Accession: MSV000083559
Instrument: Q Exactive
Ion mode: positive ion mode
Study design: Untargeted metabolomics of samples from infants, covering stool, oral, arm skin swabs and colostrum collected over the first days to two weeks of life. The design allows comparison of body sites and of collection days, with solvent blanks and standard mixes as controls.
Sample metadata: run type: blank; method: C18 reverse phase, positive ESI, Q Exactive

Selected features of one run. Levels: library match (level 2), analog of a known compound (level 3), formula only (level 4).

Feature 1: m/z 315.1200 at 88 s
105.0336 (16, C7H5O+), 116.1069 (4), 149.0599 (100, C9H9O2+), 150.0632 (10), 216.1236 (8)
What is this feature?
Ion formula C16H20NaO5+; adduct and structure open. This ion alone may not settle the call.

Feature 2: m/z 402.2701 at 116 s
87.0443 (6, C4H7O2+), 89.0598 (100, C4H9O2+), 123.1170 (5, C9H15+), 133.0859 (75, C6H13O3+), 177.1128 (13, C8H17O4+), 202.1077 (6, C9H16NO4+), 232.9280 (14), 260.1111 (4), 272.1494 (6), 385.2443 (11, C17H37O9+ (NH3 lost))
Identity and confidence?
Ion C17H40NO9+, likely [M+NH4]+ of C17H36O9; structure open. Likely class: Organooxygen compounds.
Ranked candidates for C17H36O9 [M+NH4]+: COCCOCCOCCOCCOCCOCCOCCOCCO, p=0.23 | OCCOCCOCCOCCCOCCOCCOCCOCCO (in silico), p=0.06 | OCCOCCOCCCOCCOCCOCCOCCOCCO (in silico), p=0.03 | none of these, p=0.68

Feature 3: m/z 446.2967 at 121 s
87.0440 (4, C4H7O2+), 89.0598 (100, C4H9O2+), 91.0573 (5), 133.0860 (59, C6H13O3+), 177.1118 (13, C8H17O4+), 191.1284 (4, C9H19O4+), 429.2715 (4, C19H41O10+ (NH3 lost))
What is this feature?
Ion C19H44NO10+, likely [M+NH4]+ of C19H40O10; structure open.
Ranked candidates for C19H40O10 [M+NH4]+: CC(O)COCCOCCOCCOCCOCCOCCOCCOCCO, p=0.27 | CC(CO)OCCOCCOCCOCCOCCOCCOCCOCCO (in silico), p=0.09 | nonaethylene glycol monomethyl ether, COCCOCCOCCOCCOCCOCCOCCOCCOCCO, p=0.07 | OCCCOCCOCCOCCOCCOCCOCCOCCOCCO (in silico), p=0.04 | none of these, p=0.53

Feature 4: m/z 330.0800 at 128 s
92.0495 (9, C6H6N+), 108.0444 (17, C6H6NO+), 130.0166 (3), 156.0114 (100, C6H6NO2S+), 157.0150 (7), 285.0203 (58, C15H9O4S+ (C2H7N lost)), 286.0235 (8)
What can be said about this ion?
C17H16NO4S+ fits the precursor and fragments; [M+H]+ of C17H15NO4S. Structure not assigned.

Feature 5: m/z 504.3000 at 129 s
73.0287 (97, C3H5O2+), 87.0441 (32, C4H7O2+), 89.0599 (100, C4H9O2+), 90.0632 (6), 102.0913 (6), 103.0754 (6, C5H11O2+), 117.0547 (6, C5H9O3+), 133.0858 (60, C6H13O3+), 177.1124 (17, C8H17O4+), 205.1070 (7, C9H17O5+)
Best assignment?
Ion C21H46NO12+, likely [M+NH4]+ of C21H42O12; structure open.

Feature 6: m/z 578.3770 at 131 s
87.0443 (13, C4H7O2+), 89.0597 (100, C4H9O2+), 91.9308 (5), 103.0214 (5), 133.0858 (68, C6H13O3+), 164.9882 (6), 177.1124 (20, C8H17O4+), 269.2055 (6), 376.2650 (5), 423.4268 (6)
Which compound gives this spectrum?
Ion C25H56NO13+, likely [M+NH4]+ of C25H52O13; structure open.
Ranked candidates for C25H52O13 [M+NH4]+: COCCOCCOCCOCCOCCOCCOCCOCCOCCOCCOCCOCCO, p=0.19 | CC(O)COCCOCCOCCOCCOCCOCCOCCOCCOCCOCCOCCO, p=0.11 | none of these, p=0.70

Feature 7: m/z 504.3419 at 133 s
59.0496 (8, C3H7O+), 87.0444 (34, C4H7O2+), 89.0598 (100, C4H9O2+), 102.0915 (16), 110.1137 (4), 133.0859 (75, C6H13O3+), 134.0893 (5), 147.1021 (4, C7H15O3+), 171.8051 (4), 177.1126 (20, C8H17O4+)
Annotation?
Ion C22H50NO11+, likely [M+NH4]+ of C22H46O11; structure open. Likely class: Organooxygen compounds.
Ranked candidates for C22H46O11 [M+NH4]+: CCOCCOCCOCCOCCOCCOCCOCCOCCOCCOCCO, p=0.50 | CCC(O)COCCOCCOCCOCCOCCOCCOCCOCCOCCO, p=0.04 | none of these, p=0.46

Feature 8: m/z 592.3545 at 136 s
59.0495 (5, C3H7O+), 73.0287 (75, C3H5O2+), 87.0443 (33, C4H7O2+), 89.0598 (100, C4H9O2+), 90.0629 (6), 103.0755 (4, C5H11O2+), 133.0859 (64, C6H13O3+), 175.0967 (4), 177.1123 (17, C8H17O4+), 205.1066 (6, C9H17O5+)
Identity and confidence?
Ion C25H54NO14+, likely [M+NH4]+ of C25H50O14; structure open.
Ranked candidates for C25H50O14 [M+NH4]+: O=COCCOCCOCCOCCOCCOCCOCCOCCOCCOCCOCCOCCO (in silico), p=0.19 | COC(=O)COCCOCCOCCOCCOCCOCCOCCOCCOCCOCCOCCO, p=0.05 | O=C(O)CCOCCOCCOCCOCCOCCOCCOCCOCCOCCOCCOCCO, p=0.04 | none of these, p=0.72

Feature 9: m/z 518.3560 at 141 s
59.0497 (14, C3H7O+), 87.0441 (20, C4H7O2+), 89.0598 (100, C4H9O2+), 102.0915 (6), 103.0751 (8, C5H11O2+), 133.0860 (58, C6H13O3+), 147.1016 (12, C7H15O3+), 177.1124 (11, C8H17O4+), 191.1274 (5, C9H19O4+), 299.0603 (5)
Best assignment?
Ion C23H52NO11+, likely [M+NH4]+ of C23H48O11; structure open. Likely class: Organooxygen compounds.

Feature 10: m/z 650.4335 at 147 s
59.0497 (6, C3H7O+), 73.0653 (3), 87.0441 (24, C4H7O2+), 89.0598 (100, C4H9O2+), 133.0862 (62, C6H13O3+), 177.1123 (6, C8H17O4+), 287.2440 (3)
What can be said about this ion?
Ion C29H64NO14+, likely [M+NH4]+ of C29H60O14; structure open.

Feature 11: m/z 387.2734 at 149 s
178.1203 (14, C9H17NNaO+), 205.1313 (100, C10H18N2NaO+), 206.1347 (11)
What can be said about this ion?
Ion formula C20H36N4NaO2+; adduct and structure open.

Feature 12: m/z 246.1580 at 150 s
124.0871 (8, C6H10N3+), 178.1204 (22, C9H17NNaO+ (C3H4N2 lost)), 205.1314 (100, C10H18N2NaO+ (C2H3N lost)), 206.1348 (13)
What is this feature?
Ion formula C12H21N3NaO+; adduct and structure open. This ion alone may not settle the call.

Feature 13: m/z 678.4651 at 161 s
59.0497 (15, C3H7O+), 73.0289 (10, C3H5O2+), 87.0444 (7, C4H7O2+), 89.0599 (100, C4H9O2+), 101.0600 (8, C5H9O2+), 133.0858 (64, C6H13O3+), 145.8176 (7), 156.9322 (7), 204.0410 (7), 431.7310 (8)
Which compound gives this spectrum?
Ion C31H68NO14+, likely [M+NH4]+ of C31H64O14; structure open.

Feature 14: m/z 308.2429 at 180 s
57.0340 (100, C3H5O+), 59.0496 (26, C3H7O+), 81.0699 (7, C6H9+), 87.0445 (6, C4H7O2+), 99.0805 (20, C6H11O+), 101.0957 (4), 115.0752 (15, C6H11O2+), 117.0910 (8, C6H13O2+), 157.1222 (36, C9H17O2+), 291.2169 (10, C15H31O5+ (NH3 lost))
Identity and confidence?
Ion C15H34NO5+, likely [M+NH4]+ of C15H30O5; structure open.
Ranked candidates for C15H30O5 [M+NH4]+: C=CCOCC(C)OCC(C)OCC(C)OCC(C)O, p=0.44 | 2-[2-[2-(2-prop-2-enoxypropoxy)propoxy]propoxy]propan-1-ol, C=CCOC(C)COC(C)COC(C)COC(C)CO, p=0.09 | CC1COC(C)COC(C)COC(C)COC(C)CO1 (in silico), p=0.03 | none of these, p=0.44

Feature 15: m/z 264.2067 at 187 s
72.0811 (100, C4H10N+), 87.0442 (5), 100.0759 (22, C5H10NO+), 128.9534 (13), 133.0649 (3), 135.0816 (3), 138.1278 (33, C9H16N+), 237.1962 (31, C14H25N2O+ (HCN lost))
Annotation?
Ion formula C15H26N3O+; adduct and structure open.

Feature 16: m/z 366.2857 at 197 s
57.0340 (100, C3H5O+), 59.0496 (31, C3H7O+), 81.0699 (5, C6H9+), 90.9767 (9), 99.0804 (19, C6H11O+), 101.0961 (5, C6H13O+), 115.0756 (14, C6H11O2+), 117.0913 (8, C6H13O2+), 157.1225 (34, C9H17O2+), 349.2595 (7, C18H37O6+ (NH3 lost))
What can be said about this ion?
Ion C18H40NO6+, likely [M+NH4]+ of C18H36O6; structure open.
Ranked candidates for C18H36O6 [M+NH4]+: C=CCOCC(C)OCC(C)OCC(C)OCC(C)OCC(C)O, p=0.38 | C=CCOC(C)COC(C)COC(C)COC(C)COC(C)CO, p=0.17 | CC1COC(C)COC(C)COC(C)COC(C)COC(C)CO1, p=0.16 | none of these, p=0.29

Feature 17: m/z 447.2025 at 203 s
69.0339 (10, C4H5O+), 119.0857 (26, C9H11+), 129.0545 (6, C6H9O3+), 133.0648 (100, C9H9O+), 134.0682 (4), 135.0806 (3), 147.0652 (6, C6H11O4+)
What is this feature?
Ion formula C24H31O8+; adduct and structure open.
Ranked candidates for C24H30O8 [M+H]+: COc1ccc(C2OC3COC(c4ccc(C)c(C)c4)OC3C(C(O)CO)O2)cc1OC, p=0.12 | COc1ccc(C2OCC3OC(c4ccc(C)c(C)c4)OC(C(O)CO)C3O2)cc1OC, p=0.09 | none of these, p=0.79

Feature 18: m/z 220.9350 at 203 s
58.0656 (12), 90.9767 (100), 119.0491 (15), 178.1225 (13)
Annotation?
Unassigned.

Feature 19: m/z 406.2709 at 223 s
235.1802 (24, C14H23N2O+), 262.1912 (100, C15H24N3O+), 263.1951 (15), 280.2007 (15, C15H26N3O2+), 319.2395 (4), 322.2119 (11, C17H28N3O3+ (C5H8O lost)), 346.2506 (24), 347.2530 (4), 364.2572 (4), 406.2694 (14, C22H36N3O4+ (precursor))
What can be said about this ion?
Ion formula C22H36N3O4+; adduct and structure open.

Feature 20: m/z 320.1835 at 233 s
63.0734 (1), 80.9481 (2), 179.2218 (1), 182.1178 (2, C10H16NO2+), 197.1870 (1), 204.0990 (2, C10H15NNaO2+), 225.8456 (1), 260.1622 (7, C14H23NNaO2+ (C2H4O2 lost)), 292.2245 (1), 320.1833 (100, C16H27NNaO4+ (precursor))
What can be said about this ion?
Ion formula C16H27NNaO4+; adduct and structure open.
Ranked candidates for C16H27NO4 [M+Na]+: CCCCCC(=O)OC1CC2CC(OC(C)=O)C(C1)N2C, p=0.16 | none of these, p=0.84

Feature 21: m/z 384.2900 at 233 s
59.0496 (23, C3H7O+), 87.0440 (6, C4H7O2+), 103.0754 (100, C5H11O2+), 109.0658 (4), 111.0876 (4), 119.0857 (16, C9H11+), 233.1900 (7, C16H25O+), 258.8906 (4)
What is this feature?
Ion formula probably C25H38NO2+.

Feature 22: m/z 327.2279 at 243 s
121.1012 (13, C9H13+), 134.0963 (8, C9H12N+), 149.0962 (10, C10H13O+), 166.1228 (10, C10H16NO+), 167.1067 (15, C10H15O2+), 176.1070 (19, C11H14NO+), 194.1176 (100, C11H16NO2+), 195.1210 (12), 212.1282 (32, C11H18NO3+), 268.1905 (28, C15H26NO3+ (C2H5NO lost))
Identity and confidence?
Ion C17H31N2O4+, likely [M+NH4]+ of C17H27NO4; structure open.

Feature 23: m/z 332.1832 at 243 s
58.0655 (6, C3H8N+), 91.0543 (14, C7H7+), 105.0335 (8, C7H5O+), 149.0598 (100, C9H9O2+), 150.0630 (10), 176.1070 (4, C11H14NO+), 194.1177 (12, C11H16NO2+), 212.1288 (5, C11H18NO3+), 240.2691 (7), 332.1830 (65, C17H27NNaO4+ (precursor))
Identity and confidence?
Ion formula C17H27NNaO4+; adduct and structure open. This ion alone may not settle the call.

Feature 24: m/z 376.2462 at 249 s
57.0702 (9, C4H9+), 72.0811 (79, C4H10N+), 90.9767 (13), 126.0979 (6), 220.1331 (23, C13H18NO2+), 247.1439 (43), 276.1960 (15, C17H26NO2+), 303.2068 (48), 304.2093 (7), 376.2466 (100, C20H35NNaO4+ (precursor))
What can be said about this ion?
Ion formula C20H35NNaO4+; adduct and structure open. This ion alone may not settle the call.

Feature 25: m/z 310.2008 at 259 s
57.0704 (14, C4H9+), 69.0704 (7, C5H9+), 73.0287 (6, C3H5O2+), 80.9481 (16), 89.0597 (15), 90.9767 (13), 109.1010 (6, C8H13+), 237.1127 (15, C13H17O4+ (C4H11N lost)), 293.1740 (100, C17H25O4+ (NH3 lost)), 294.1766 (16)
What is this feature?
Ion C17H28NO4+, likely [M+NH4]+ of C17H24O4; structure open.

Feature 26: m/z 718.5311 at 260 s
57.0704 (17, C4H9+), 71.0859 (26, C5H11+), 85.1014 (10, C6H13+), 89.0597 (100, C4H9O2+), 117.0913 (7, C6H13O2+), 133.0858 (35, C6H13O3+), 177.1122 (7, C8H17O4+), 213.1079 (5), 640.9738 (6), 659.9681 (6)
Which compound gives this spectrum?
Ion C35H76NO13+, likely [M+NH4]+ of C35H72O13; structure open. Likely class: Organooxygen compounds.
Ranked candidates for C35H72O13 [M+NH4]+: CCCCCCCCCCCOCCOCCOCCOCCOCCOCCOCCOCCOCCOCCOCCOCCO, p=0.48 | none of these, p=0.52

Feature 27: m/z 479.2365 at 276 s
80.9482 (23), 90.9768 (19), 123.1170 (47, C9H15+), 141.0157 (93, C4H6NaO4+), 263.1253 (100), 310.1245 (77, C13H21NNaO6+), 311.1264 (12), 385.2350 (24, C19H33N2O6+ (C3H3NaO2 lost)), 432.2355 (57), 479.2361 (58, C22H36N2NaO8+ (precursor))
Which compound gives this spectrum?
Ion C22H36N2NaO8+, likely [M+Na]+ of C22H36N2O8; structure open. Likely class: Prenol lipids.

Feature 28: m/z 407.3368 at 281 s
57.0704 (34, C4H9+), 71.0858 (27, C5H11+), 80.9481 (8), 82.9454 (7), 85.1013 (23, C6H13+), 89.0598 (100), 90.9769 (14), 133.0861 (61), 184.0736 (7), 363.3093 (8)
What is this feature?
Formula C22H46O6, ion [M+H]+. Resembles Laureth-5 (CCCCCCCCCCCCOCCOCCOCCOCCOCCO) but not peak for peak; possibly an isomer. Chain isomers are possible.

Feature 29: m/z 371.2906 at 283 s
71.0859 (11, C5H11+), 136.1121 (38, C9H14N+), 137.0961 (13, C9H13O+), 155.1067 (35, C9H15O2+), 164.1071 (27, C10H14NO+), 182.1177 (100, C10H16NO2+), 200.1281 (98, C10H18NO3+), 201.1311 (11), 242.1388 (13, C12H20NO4+), 312.2525 (10, C18H34NO3+ (C2H5NO lost))
What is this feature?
Ion formula C20H39N2O4+; adduct and structure open.

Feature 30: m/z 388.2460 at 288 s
149.0964 (3, C10H13O+), 167.1064 (3, C10H15O2+), 176.1075 (6, C11H14NO+), 194.1174 (17, C11H16NO2+), 199.0959 (3, C10H15O4+), 212.1279 (4, C11H18NO3+), 216.0990 (3, C11H15NNaO2+), 276.1203 (14, C13H19NNaO4+), 277.1222 (3), 388.2460 (100, C21H35NNaO4+ (precursor))
What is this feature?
Ion C21H35NNaO4+, likely [M+Na]+ of C21H35NO4; structure open. This ion alone may not settle the call.

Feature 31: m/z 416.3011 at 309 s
57.0704 (4), 71.0859 (5, C5H11+), 90.9767 (4), 119.0854 (8, C9H11+), 125.0598 (13, C7H9O2+), 135.0439 (5, C8H7O2+), 153.0547 (30, C8H9O3+), 171.0652 (100, C8H11O4+), 172.0687 (10), 227.1281 (30, C12H19O4+)
Best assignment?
Ion formula C22H42NO6+; adduct and structure open.

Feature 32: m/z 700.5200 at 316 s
57.0704 (16, C4H9+), 59.0496 (16, C3H7O+), 71.0860 (16, C5H11+), 73.0287 (100, C3H5O2+), 85.1013 (14, C6H13+), 87.0441 (15, C4H7O2+), 89.0599 (50, C4H9O2+), 117.0910 (4, C6H13O2+), 133.0859 (19, C6H13O3+), 321.8415 (4)
Which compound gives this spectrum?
Ion C35H74NO12+, likely [M+NH4]+ of C35H70O12; structure open.
Ranked candidates for C35H70O12 [M+NH4]+: CCCCCCCCCCCCOCCOCCOCCOCCOCCOCCOCCOCCOCCOCCC(=O)OCC, p=0.10 | CCCCCCCCCCCCCOCCOCCOCCOCCOCCOCCOCCOCCOCCOCCC(=O)OC, p=0.07 | none of these, p=0.83

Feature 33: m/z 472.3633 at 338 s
71.0858 (4, C5H11+), 125.0595 (13, C7H9O2+), 135.0437 (6, C8H7O2+), 153.0548 (30, C8H9O3+), 171.0652 (100, C8H11O4+), 172.0686 (8)
Identity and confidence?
Ion C26H50NO6+, likely [M+NH4]+ of C26H46O6; structure open.

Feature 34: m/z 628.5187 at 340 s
59.0496 (30, C3H7O+), 83.0856 (28, C6H11+), 89.0598 (9), 100.1120 (9, C6H14N+), 118.1226 (63, C6H16NO+), 135.1171 (9, C10H15+), 153.1275 (25, C10H17O+), 252.2316 (13, C16H30NO+), 270.2422 (100, C16H32NO2+), 288.2513 (9)
Annotation?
Ion C36H70NO7+, likely [M+H]+ of C36H69NO7; structure open.
Ranked candidates for C36H69NO7 [M+H]+: CCCCCCCC(O)CC(=O)OC(CCCCCCC)CC(=O)OC(CCCCCCC)CC(=O)NC(CO)CC(C)C (in silico), p=0.16 | none of these, p=0.84

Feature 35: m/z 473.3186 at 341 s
57.0704 (8, C4H9+), 145.0130 (5), 249.0673 (18, C13H14O3P+), 305.1290 (43, C17H22O3P+), 306.1311 (6), 361.1928 (100, C21H30O3P+), 362.1968 (20), 417.2561 (29, C25H38O3P+ (C4H8 lost)), 422.1617 (5)
Identity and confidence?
Ion C29H46O3P+, likely [M+H]+ of C29H45O3P; structure open.
Ranked candidates for C29H45O3P [M+H]+: CC(C)(C)c1ccc(OP(C)(=O)Oc2ccc(C(C)(C)C)cc2C(C)(C)C)c(C(C)(C)C)c1, p=0.25 | bis(2,4-ditert-butylphenyl) methyl phosphite, COP(Oc1ccc(C(C)(C)C)cc1C(C)(C)C)Oc1ccc(C(C)(C)C)cc1C(C)(C)C, p=0.14 | Cc1cc(C(C)(C)C)c(OP(O)Oc2ccc(C(C)(C)C)cc2C(C)(C)C)c(C(C)(C)C)c1, p=0.11 | none of these, p=0.50

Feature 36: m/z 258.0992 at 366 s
66.0343 (9, C4H4N+), 67.0294 (12, C3H3N2+), 107.0604 (71, C6H7N2+), 134.0713 (25, C7H8N3+), 161.9695 (8), 163.9652 (7), 180.0655 (6), 212.1063 (28), 241.0954 (43, C12H11N5O+•), 258.0990 (100, C12H12N5O2+ (precursor))
Identity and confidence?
Ion C12H12N5O2+, likely [M+H]+ of C12H11N5O2; structure open. Likely class: Benzene and substituted derivatives.
Ranked candidates for C12H11N5O2 [M+H]+: (4,6-dimethylpyrimidin-2-yl)-(4-nitrophenyl)diazene, Cc1cc(C)nc(N=Nc2ccc([N+](=O)[O-])cc2)n1, p=0.30 | 4-[(4-nitrophenyl)diazenyl]benzene-1,3-diamine, Nc1ccc(N=Nc2ccc([N+](=O)[O-])cc2)c(N)c1, p=0.07 | Cc1cc(C)nc(N=Nc2ccccc2[N+](=O)[O-])n1 (in silico), p=0.03 | none of these, p=0.60
